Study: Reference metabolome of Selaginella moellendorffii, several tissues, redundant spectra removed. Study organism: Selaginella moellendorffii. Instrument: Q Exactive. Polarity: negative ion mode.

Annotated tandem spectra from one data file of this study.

{"spectrum_id": "F1", "z": "1-", "collision_energy": 27.5, "selected_ion_mz": 203.0196, "moz": [59.014, 71.050, 113.024, 115.040, 131.035, 203.020], "int": [58, 4, 5, 100, 27, 32], "annotation": ["C2H3O2-", "", "C5H5O3- loss of C2H2O4", "C5H7O3- loss of C2O4", "C5H7O4- loss of C2O3", "precursor"]}
-> Likely formula C7H8O7 ([M-H]-, ion C7H7O7-). (p = 0.99).
Possible structures for C7H8O7 [M-H]- (probability): 15% 2-oxaloglutaric acid, O=C(O)CCC(C(=O)O)C(=O)C(=O)O; 85% none of these

{"spectrum_id": "F2", "z": "1-", "collision_energy": 27.5, "selected_ion_mz": 203.0197, "moz": [59.014, 71.050, 87.045, 97.029, 113.025, 115.040, 131.035, 203.020], "int": [63, 4, 4, 3, 4, 100, 31, 32], "annotation": ["C2H3O2-", "", "C4H7O2-", "", "C5H5O3- loss of C2H2O4", "C5H7O3- loss of C2O4", "C5H7O4- loss of C2O3", "precursor"]}
-> Likely formula C7H8O7 ([M-H]-, ion C7H7O7-). (p = 0.99).
Possible structures for C7H8O7 [M-H]- (probability): 15% 2-oxaloglutaric acid, O=C(O)CCC(C(=O)O)C(=O)C(=O)O; 85% none of these

{"spectrum_id": "F3", "z": "1-", "collision_energy": 27.5, "selected_ion_mz": 203.0561, "moz": [57.034, 59.014, 87.009, 97.066, 113.061, 115.040, 123.045, 131.035, 141.056, 143.034, 159.066, 185.046, 203.056], "int": [5, 100, 11, 7, 4, 22, 9, 6, 35, 12, 25, 13, 22], "annotation": ["C3H5O-", "C2H3O2-", "C3H3O3-", "C6H9O-", "C6H9O2- loss of C2H2O4", "C5H7O3- loss of C3H4O3", "C7H7O2- loss of CH4O4", "C5H7O4- loss of C3H4O2", "C7H9O3- loss of CH2O3", "C6H7O4- loss of C2H4O2", "C7H11O4- loss of CO2", "C8H9O5- loss of H2O", "precursor"]}
-> Ion formula C8H11O6-; adduct and structure open. (p = 0.99)

{"spectrum_id": "F4", "z": "1-", "collision_energy": 27.5, "selected_ion_mz": 203.0826, "moz": [59.014, 72.009, 74.025, 115.040, 116.050, 142.066, 159.093, 203.083], "int": [9, 19, 37, 12, 100, 23, 18, 65], "annotation": ["", "C2H2NO2-", "C2H4NO2- glycinate", "", "C8H6N- (piece *c1c[nH]c2ccccc12)", "C10H8N- loss of CH3NO2", "C10H11N2- loss of CO2", "precursor"]}
-> Level 2: Tryptophan | C11H12N2O2 | [M-H]- | c1cccc2[nH]cc(CC(N)C(=O)O)c12

{"spectrum_id": "F5", "z": "1-", "collision_energy": 27.5, "selected_ion_mz": 203.0827, "moz": [59.014, 72.009, 74.025, 115.040, 116.050, 131.035, 142.066, 159.093, 186.056, 203.083], "int": [17, 16, 42, 20, 100, 4, 32, 20, 5, 69], "annotation": ["", "C2H2NO2-", "C2H4NO2- glycinate", "", "C8H6N- (piece *c1c[nH]c2ccccc12)", "", "C10H8N- loss of CH3NO2", "C10H11N2- loss of CO2", "C11H8NO2- loss of NH3", "precursor"]}
-> Neutral formula C11H12N2O2 ([M-H]-); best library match Tryptophan, SMILES c1[nH]c2ccccc2c1CC(N)C(=O)O.
